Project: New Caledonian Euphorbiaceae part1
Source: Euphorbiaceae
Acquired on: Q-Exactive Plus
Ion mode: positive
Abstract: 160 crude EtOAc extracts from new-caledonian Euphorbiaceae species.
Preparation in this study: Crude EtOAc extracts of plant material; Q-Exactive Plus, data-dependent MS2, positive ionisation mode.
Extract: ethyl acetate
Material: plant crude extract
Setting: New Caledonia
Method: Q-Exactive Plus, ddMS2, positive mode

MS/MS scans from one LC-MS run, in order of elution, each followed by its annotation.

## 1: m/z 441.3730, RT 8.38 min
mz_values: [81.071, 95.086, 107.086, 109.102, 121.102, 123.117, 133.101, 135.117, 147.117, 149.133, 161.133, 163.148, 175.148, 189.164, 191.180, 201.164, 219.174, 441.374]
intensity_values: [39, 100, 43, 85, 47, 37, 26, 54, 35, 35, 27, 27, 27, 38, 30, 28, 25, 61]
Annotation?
Putatively 22-Hydoxy-2-hopen-1-one (C30H48O2, [M+H]+): CC12CCC3C(C(C)(C)O)CCC3(C)C1CCC1C3(C)C(=O)C=CC(C)(C)C3CCC12C.
Peak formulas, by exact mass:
- 441.374 C30H49O2+ precursor
- 219.174 C15H23O+
- 201.164 C15H21+
- 191.180 C14H23+
- 163.148 C12H19+
- 109.102 C8H13+
- 107.086 C8H11+
- 95.086 C7H11+
- 81.071 C6H9+

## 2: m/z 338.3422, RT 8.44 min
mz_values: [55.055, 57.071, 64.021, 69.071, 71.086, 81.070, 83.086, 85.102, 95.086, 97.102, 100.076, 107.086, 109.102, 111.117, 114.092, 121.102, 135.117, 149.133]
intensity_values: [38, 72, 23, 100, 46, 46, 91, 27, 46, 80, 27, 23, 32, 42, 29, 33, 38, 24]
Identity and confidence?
C22H43NO, seen as [M+H]+: FA 22:1 amide.
Peak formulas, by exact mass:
- 114.092 C6H12NO+
- 111.117 C8H15+
- 109.102 C8H13+
- 107.086 C8H11+
- 100.076 C5H10NO+
- 97.102 C7H13+
- 95.086 C7H11+
- 85.102 C6H13+
- 83.086 C6H11+
- 81.070 C6H9+
- 71.086 C5H11+
- 69.071 C5H9+
- 57.071 C4H9+
- 55.055 C4H7+

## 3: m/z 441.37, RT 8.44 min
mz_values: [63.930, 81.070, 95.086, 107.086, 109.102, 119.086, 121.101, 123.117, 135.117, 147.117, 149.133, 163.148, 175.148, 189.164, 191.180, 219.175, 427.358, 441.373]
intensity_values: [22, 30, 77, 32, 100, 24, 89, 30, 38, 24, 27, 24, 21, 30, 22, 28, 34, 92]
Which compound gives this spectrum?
C30H48O2, [M+H]+: 22-Hydoxy-2-hopen-1-one or an isomer (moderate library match). CC(C)(O)C1CCC2(C)C1CCC1(C)C2CCC2C3(C)C(=O)C=CC(C)(C)C3CCC21C.
Peak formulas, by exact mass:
- 441.373 C30H49O2+ precursor
- 219.175 C15H23O+
- 191.180 C14H23+
- 163.148 C12H19+
- 119.086 C9H11+
- 109.102 C8H13+
- 107.086 C8H11+
- 95.086 C7H11+
- 81.070 C6H9+

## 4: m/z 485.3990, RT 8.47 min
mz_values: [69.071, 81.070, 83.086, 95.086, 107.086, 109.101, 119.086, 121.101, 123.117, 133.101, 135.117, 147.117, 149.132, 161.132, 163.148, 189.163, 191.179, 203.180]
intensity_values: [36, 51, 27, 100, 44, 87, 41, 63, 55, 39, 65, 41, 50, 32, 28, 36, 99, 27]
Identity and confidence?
C32H52O3, seen as [M+H]+. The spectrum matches 4,5,9,9,13,20,20-heptamethyl-24-oxahexacyclo[17.3.2.0<1,18>.0<4,17>.0<5,14>.0< 8,13>]tetracos-10-yl acetate, CC12CCC34CCC(C)(C)C(OC3)C4C1CCC1C3(C)CCC(OC(C)=O)C(C)(C)C3CCC12C (MSI level 2).
Peak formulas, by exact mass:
- 203.180 C15H23+
- 191.179 C14H23+
- 163.148 C12H19+
- 119.086 C9H11+
- 109.101 C8H13+
- 107.086 C8H11+
- 95.086 C7H11+
- 83.086 C6H11+
- 81.070 C6H9+
- 69.071 C5H9+

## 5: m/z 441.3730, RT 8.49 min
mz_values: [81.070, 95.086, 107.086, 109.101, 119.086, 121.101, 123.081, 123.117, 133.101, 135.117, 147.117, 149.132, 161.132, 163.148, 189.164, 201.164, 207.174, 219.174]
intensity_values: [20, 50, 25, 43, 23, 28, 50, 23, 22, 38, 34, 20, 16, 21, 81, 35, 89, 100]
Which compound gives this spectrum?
[M+H]+ of C30H48O2. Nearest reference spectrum 22-Hydoxy-2-hopen-1-one, CC(C)(O)C1CCC2(C)C1CCC1(C)C2CCC2C3(C)C(=O)C=CC(C)(C)C3CCC21C; the fit is partial, so an isomer is as likely.
Peak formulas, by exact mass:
- 219.174 C15H23O+
- 201.164 C15H21+
- 163.148 C12H19+
- 123.081 C8H11O+
- 119.086 C9H11+
- 109.101 C8H13+
- 107.086 C8H11+
- 95.086 C7H11+
- 81.070 C6H9+

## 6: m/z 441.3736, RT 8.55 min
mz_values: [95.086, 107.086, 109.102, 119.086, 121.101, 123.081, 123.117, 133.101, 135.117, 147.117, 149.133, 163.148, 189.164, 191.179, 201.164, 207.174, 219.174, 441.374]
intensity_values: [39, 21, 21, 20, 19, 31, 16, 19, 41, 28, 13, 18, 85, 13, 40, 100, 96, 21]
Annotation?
Best formula C30H48O2 as [M+H]+; not identified further.
Peak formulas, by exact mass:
- 441.374 C30H49O2+ precursor
- 219.174 C15H23O+
- 207.174 C14H23O+
- 201.164 C15H21+
- 191.179 C14H23+
- 163.148 C12H19+
- 123.081 C8H11O+
- 119.086 C9H11+
- 109.102 C8H13+
- 107.086 C8H11+
- 95.086 C7H11+

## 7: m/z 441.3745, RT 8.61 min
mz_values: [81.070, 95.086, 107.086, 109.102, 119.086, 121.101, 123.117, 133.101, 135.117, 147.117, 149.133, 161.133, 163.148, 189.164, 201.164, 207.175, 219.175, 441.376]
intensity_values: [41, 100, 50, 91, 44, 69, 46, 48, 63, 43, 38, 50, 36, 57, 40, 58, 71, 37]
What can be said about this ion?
Formula C30H48O2, ion [M+H]+. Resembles 22-Hydoxy-2-hopen-1-one (CC(C)(O)C1CCC2(C)C1CCC1(C)C2CCC2C3(C)C(=O)C=CC(C)(C)C3CCC21C) but not peak for peak; possibly an isomer.
Peak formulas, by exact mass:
- 441.376 C30H49O2+ precursor
- 219.175 C15H23O+
- 201.164 C15H21+
- 163.148 C12H19+
- 119.086 C9H11+
- 109.102 C8H13+
- 107.086 C8H11+
- 95.086 C7H11+
- 81.070 C6H9+

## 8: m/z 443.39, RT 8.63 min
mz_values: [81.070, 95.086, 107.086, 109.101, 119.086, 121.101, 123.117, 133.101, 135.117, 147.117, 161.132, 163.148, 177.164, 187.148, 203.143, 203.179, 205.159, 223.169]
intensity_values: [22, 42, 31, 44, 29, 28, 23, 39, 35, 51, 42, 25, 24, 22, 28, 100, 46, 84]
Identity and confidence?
Level 3: C30H50O2 | [M+H]+ | Uvaol or isomer | CC1CCC2(CO)CCC3(C)C(=CCC4C5(C)CCC(O)C(C)(C)C5CCC43C)C2C1C Ambiguous: 22-hydroxy-6-hopanone (CC(C)(O)C1CCC2(C)C1CCC1(C)C2CCC2C3(C)CCCC(C)(C)C3C(=O)CC21C) fits too.
Peak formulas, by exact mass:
- 203.179 C15H23+
- 177.164 C13H21+
- 163.148 C12H19+
- 119.086 C9H11+
- 109.101 C8H13+
- 107.086 C8H11+
- 95.086 C7H11+
- 81.070 C6H9+

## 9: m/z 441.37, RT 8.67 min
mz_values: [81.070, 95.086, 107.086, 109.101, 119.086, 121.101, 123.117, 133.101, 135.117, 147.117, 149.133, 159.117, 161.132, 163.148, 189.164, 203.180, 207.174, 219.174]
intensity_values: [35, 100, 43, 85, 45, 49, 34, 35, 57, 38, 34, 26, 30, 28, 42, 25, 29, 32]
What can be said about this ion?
[M+H]+ of C30H48O2. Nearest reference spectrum 22-Hydoxy-2-hopen-1-one, CC(C)(O)C1CCC2(C)C1CCC1(C)C2CCC2C3(C)C(=O)C=CC(C)(C)C3CCC21C; the fit is partial, so an isomer is as likely.
Peak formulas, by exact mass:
- 219.174 C15H23O+
- 203.180 C15H23+
- 163.148 C12H19+
- 119.086 C9H11+
- 109.101 C8H13+
- 107.086 C8H11+
- 95.086 C7H11+
- 81.070 C6H9+

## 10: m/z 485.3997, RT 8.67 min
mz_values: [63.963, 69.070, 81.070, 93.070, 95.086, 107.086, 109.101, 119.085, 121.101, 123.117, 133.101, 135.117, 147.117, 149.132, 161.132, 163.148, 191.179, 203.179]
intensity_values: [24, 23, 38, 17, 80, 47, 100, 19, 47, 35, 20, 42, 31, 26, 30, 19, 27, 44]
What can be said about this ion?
4,5,9,9,13,20,20-heptamethyl-24-oxahexacyclo[17.3.2.0<1,18>.0<4,17>.0<5,14>.0< 8,13>]tetracos-10-yl acetate, C32H52O3, [M+H]+, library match (level 2). SMILES CC(=O)OC1CCC2(C)C(CCC3(C)C2CCC2C4C5OCC4(CCC5(C)C)CCC23C)C1(C)C.
Peak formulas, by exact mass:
- 203.179 C15H23+
- 191.179 C14H23+
- 163.148 C12H19+
- 119.085 C9H11+
- 109.101 C8H13+
- 107.086 C8H11+
- 95.086 C7H11+
- 93.070 C7H9+
- 81.070 C6H9+
- 69.070 C5H9+

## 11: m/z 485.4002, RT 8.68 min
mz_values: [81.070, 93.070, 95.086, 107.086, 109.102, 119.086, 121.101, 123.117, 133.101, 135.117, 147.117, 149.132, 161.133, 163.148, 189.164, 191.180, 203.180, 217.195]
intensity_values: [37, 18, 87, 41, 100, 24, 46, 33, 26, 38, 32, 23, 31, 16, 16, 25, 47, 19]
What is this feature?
Formula C32H52O3, ion [M+H]+. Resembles 4,5,9,9,13,20,20-heptamethyl-24-oxahexacyclo[17.3.2.0<1,18>.0<4,17>.0<5,14>.0< 8,13>]tetracos-10-yl acetate (CC(=O)OC1CCC2(C)C(CCC3(C)C2CCC2C4C5OCC4(CCC5(C)C)CCC23C)C1(C)C) but not peak for peak; possibly an isomer.
Peak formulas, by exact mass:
- 217.195 C16H25+
- 203.180 C15H23+
- 191.180 C14H23+
- 163.148 C12H19+
- 119.086 C9H11+
- 109.102 C8H13+
- 107.086 C8H11+
- 95.086 C7H11+
- 93.070 C7H9+
- 81.070 C6H9+

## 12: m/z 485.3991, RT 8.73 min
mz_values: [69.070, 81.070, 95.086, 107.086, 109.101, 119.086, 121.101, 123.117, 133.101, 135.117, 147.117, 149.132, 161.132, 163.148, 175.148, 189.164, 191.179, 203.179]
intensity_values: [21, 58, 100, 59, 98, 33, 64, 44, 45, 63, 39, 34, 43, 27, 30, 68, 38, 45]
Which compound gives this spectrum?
Neutral formula C32H52O3 ([M+H]+); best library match 4,5,9,9,13,20,20-heptamethyl-24-oxahexacyclo[17.3.2.0<1,18>.0<4,17>.0<5,14>.0< 8,13>]tetracos-10-yl acetate, SMILES CC(=O)OC1CCC2(C)C(CCC3(C)C2CCC2C4C5OCC4(CCC5(C)C)CCC23C)C1(C)C.
Peak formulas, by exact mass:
- 203.179 C15H23+
- 191.179 C14H23+
- 163.148 C12H19+
- 119.086 C9H11+
- 109.101 C8H13+
- 107.086 C8H11+
- 95.086 C7H11+
- 81.070 C6H9+
- 69.070 C5H9+

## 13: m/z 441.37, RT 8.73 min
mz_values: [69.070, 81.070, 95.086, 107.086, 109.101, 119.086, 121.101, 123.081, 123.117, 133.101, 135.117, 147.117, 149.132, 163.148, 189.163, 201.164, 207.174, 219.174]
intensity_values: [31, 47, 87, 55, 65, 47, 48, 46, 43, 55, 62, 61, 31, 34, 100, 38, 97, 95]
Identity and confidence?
[M+H]+ of C30H48O2. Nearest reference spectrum 22-Hydoxy-2-hopen-1-one, CC(C)(O)C1CCC2(C)C1CCC1(C)C2CCC2C3(C)C(=O)C=CC(C)(C)C3CCC21C; the fit is partial, so an isomer is as likely.
Peak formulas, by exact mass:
- 219.174 C15H23O+
- 201.164 C15H21+
- 163.148 C12H19+
- 123.081 C8H11O+
- 119.086 C9H11+
- 109.101 C8H13+
- 107.086 C8H11+
- 95.086 C7H11+
- 81.070 C6H9+
- 69.070 C5H9+

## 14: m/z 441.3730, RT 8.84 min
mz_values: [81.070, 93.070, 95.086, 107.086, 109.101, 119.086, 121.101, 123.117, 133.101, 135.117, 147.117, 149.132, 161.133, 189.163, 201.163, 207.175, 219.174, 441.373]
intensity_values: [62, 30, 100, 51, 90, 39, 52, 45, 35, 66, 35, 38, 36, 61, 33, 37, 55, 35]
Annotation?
Level 2: 22-Hydoxy-2-hopen-1-one | C30H48O2 | [M+H]+ | O=C1C=CC(C)(C)C2CCC3(C)C(CCC4C5(C)CCC(C(C)(C)O)C5CCC43C)C12C.
Peak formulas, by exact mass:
- 441.373 C30H49O2+ precursor
- 219.174 C15H23O+
- 201.163 C15H21+
- 119.086 C9H11+
- 109.101 C8H13+
- 107.086 C8H11+
- 95.086 C7H11+
- 93.070 C7H9+
- 81.070 C6H9+

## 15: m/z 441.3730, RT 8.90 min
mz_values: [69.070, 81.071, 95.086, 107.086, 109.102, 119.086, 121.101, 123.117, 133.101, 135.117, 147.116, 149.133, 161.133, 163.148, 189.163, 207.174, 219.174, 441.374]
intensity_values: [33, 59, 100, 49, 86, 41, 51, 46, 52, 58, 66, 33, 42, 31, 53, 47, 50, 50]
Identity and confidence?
Level 3: C30H52O4 | [M+H-2H2O]+ | Protopanaxatriol or isomer | C12(C)CCC(C(C)(O)CCC=C(C)C)C1C(O)CC1C3(C)CCC(O)C(C)(C)C3C(O)CC12C.
Peak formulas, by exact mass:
- 441.374 C30H49O2+ precursor
- 207.174 C14H23O+
- 163.148 C12H19+
- 119.086 C9H11+
- 109.102 C8H13+
- 107.086 C8H11+
- 95.086 C7H11+
- 81.071 C6H9+
- 69.070 C5H9+

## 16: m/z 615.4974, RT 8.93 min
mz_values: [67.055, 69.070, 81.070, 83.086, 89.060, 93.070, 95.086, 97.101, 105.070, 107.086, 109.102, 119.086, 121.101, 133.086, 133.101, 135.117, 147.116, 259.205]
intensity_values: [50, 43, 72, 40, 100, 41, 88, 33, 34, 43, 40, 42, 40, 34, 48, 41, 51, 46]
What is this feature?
No annotation.

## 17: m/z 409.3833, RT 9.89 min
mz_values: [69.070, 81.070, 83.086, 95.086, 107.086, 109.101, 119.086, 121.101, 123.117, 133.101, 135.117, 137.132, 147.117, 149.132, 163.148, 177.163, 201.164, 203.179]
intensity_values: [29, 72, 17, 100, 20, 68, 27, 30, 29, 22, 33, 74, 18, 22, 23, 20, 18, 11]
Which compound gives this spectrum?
Not annotated.

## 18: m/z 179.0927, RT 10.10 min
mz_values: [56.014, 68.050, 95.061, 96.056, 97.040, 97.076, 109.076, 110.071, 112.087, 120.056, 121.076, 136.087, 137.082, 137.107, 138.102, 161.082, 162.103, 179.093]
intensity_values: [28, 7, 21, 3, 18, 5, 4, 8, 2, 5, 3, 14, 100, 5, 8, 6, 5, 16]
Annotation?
Unassigned.

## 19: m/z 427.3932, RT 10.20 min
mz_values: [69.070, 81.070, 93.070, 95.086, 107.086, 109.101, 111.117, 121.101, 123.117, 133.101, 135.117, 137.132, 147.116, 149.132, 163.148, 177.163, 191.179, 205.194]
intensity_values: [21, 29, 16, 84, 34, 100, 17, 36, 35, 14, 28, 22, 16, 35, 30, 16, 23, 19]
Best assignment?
[M+H]+ of C30H50O. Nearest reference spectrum lanosterol, CC(C)=CCCC(C)C1CCC2(C)C3=C(CCC12C)C1(C)CCC(O)C(C)(C)C1CC3; the fit is partial, so an isomer is as likely.
Peak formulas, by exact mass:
- 191.179 C14H23+
- 137.132 C10H17+
- 109.101 C8H13+
- 107.086 C8H11+
- 95.086 C7H11+
- 93.070 C7H9+
- 81.070 C6H9+
- 69.070 C5H9+

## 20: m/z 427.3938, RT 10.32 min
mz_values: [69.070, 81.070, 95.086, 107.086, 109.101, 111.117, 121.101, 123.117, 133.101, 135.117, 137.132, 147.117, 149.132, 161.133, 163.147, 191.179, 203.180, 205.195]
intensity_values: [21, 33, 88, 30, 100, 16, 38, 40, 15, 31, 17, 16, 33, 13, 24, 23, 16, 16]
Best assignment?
C30H50O, seen as [M+H]+. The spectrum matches lanosterol, CC(C)=CCCC(C)C1CCC2(C)C3=C(CCC12C)C1(C)CCC(O)C(C)(C)C1CC3 (MSI level 2).
Peak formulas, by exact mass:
- 203.180 C15H23+
- 191.179 C14H23+
- 137.132 C10H17+
- 109.101 C8H13+
- 107.086 C8H11+
- 95.086 C7H11+
- 81.070 C6H9+
- 69.070 C5H9+

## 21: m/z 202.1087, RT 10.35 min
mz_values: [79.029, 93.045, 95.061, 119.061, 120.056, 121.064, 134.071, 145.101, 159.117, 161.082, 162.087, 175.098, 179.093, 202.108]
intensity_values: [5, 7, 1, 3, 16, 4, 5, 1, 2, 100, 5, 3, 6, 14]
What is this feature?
Zeatin, C10H13N5O, [M+H-H2O]+, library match (level 2). SMILES C(C)(=CCNc1ncnc2[nH]cnc12)CO.
Peak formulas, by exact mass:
- 202.108 C10H12N5+ precursor
- 161.082 C8H9N4+ (C2H3N lost)
- 120.056 C6H6N3+ (C4H6N2 lost)
- 93.045 C5H5N2+
- 79.029 C4H3N2+
